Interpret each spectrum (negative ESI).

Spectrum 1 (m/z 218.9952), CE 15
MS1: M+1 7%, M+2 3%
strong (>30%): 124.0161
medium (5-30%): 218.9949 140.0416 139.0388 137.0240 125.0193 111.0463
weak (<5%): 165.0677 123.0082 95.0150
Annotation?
C7H7O6S-; most likely C7H8O6S as [M-H]-. No structure assigned. Confidence 0.95. Elutes at 2.0 min.
Ranked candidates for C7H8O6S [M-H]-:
  Methylpyrogallol sulfate 1, COc1cccc(O)c1OS(=O)(=O)O 9%
  Methylpyrogallol sulfate 2, COc1cccc(OS(=O)(=O)O)c1O 7%
  2-methylpyrogallol sulfate, COc1c(O)cccc1OS(=O)(=O)O 4%
  other 80%
Fragment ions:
  218.9949: C7H7O6S- (precursor)
  139.0388: C7H7O3- (loss of SO3)
  137.0240: C7H5O3- (loss of H2O3S)
  111.0463: C6H7O2-
  95.0150: C5H3O2-

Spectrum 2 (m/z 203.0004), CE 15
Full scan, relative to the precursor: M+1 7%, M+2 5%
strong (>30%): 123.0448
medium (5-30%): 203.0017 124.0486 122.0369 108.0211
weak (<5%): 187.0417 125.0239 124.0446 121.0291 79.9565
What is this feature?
C7H7O5S-; most likely C7H8O5S as [M-H]-. No structure assigned. Class: Organic sulfuric acids and derivatives. Confidence 0.97. Elutes at 3.1 min.
Ranked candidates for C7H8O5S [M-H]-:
  2-Methoxyphenol sulfate, COc1ccccc1OS(=O)(=O)O 26%
  3-Methoxyphenol sulfate, COc1cccc(OS(=O)(=O)O)c1 7%
  other 67%
Fragment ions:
  203.0017: C7H7O5S- (precursor)
  123.0448: C7H7O2- (loss of SO3)

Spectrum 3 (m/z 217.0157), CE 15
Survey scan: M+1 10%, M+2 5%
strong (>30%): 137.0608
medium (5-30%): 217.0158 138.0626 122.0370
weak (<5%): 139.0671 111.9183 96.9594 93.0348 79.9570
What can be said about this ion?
C8H9O5S-; most likely C8H10O5S as [M-H]-. No structure assigned. Confidence 0.99. Elutes at 4.0 min.
Ranked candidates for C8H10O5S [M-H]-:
  (5-ethyl-2-hydroxyphenyl)oxidanesulfonic acid, CCc1ccc(O)c(OS(=O)(=O)O)c1 18%
  2-methoxy-4-methylphenol sulfate, COc1cc(C)ccc1OS(=O)(=O)O 6%
  (4-ethyl-2-hydroxyphenyl) hydrogen sulfate, CCc1ccc(OS(=O)(=O)O)c(O)c1 (in silico) 4%
  other 72%
Fragment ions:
  217.0158: C8H9O5S- (precursor)
  137.0608: C8H9O2- (loss of SO3)

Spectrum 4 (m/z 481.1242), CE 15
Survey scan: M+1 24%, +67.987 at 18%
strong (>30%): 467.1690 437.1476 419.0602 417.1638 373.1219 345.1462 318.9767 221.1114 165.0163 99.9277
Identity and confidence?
Unassigned. Elutes at 3.2 min.

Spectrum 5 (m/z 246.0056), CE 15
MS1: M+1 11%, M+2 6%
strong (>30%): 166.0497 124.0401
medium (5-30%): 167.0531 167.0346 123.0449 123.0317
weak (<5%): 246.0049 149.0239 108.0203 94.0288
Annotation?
C8H8NO6S-; most likely C8H9NO6S as [M-H]-. No structure assigned. Class: Organic sulfuric acids and derivatives. Confidence 0.97. Elutes at 1.7 min.
Fragment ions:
  167.0346: C8H7O4- (loss of HNO2S)
  166.0497: C8H8NO3- (loss of SO3)
  149.0239: C8H5O3- (loss of H3NO3S)
  124.0401: C6H6NO2-
  123.0449: C7H7O2-

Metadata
Instrument: Waters SYNAPT G2-S
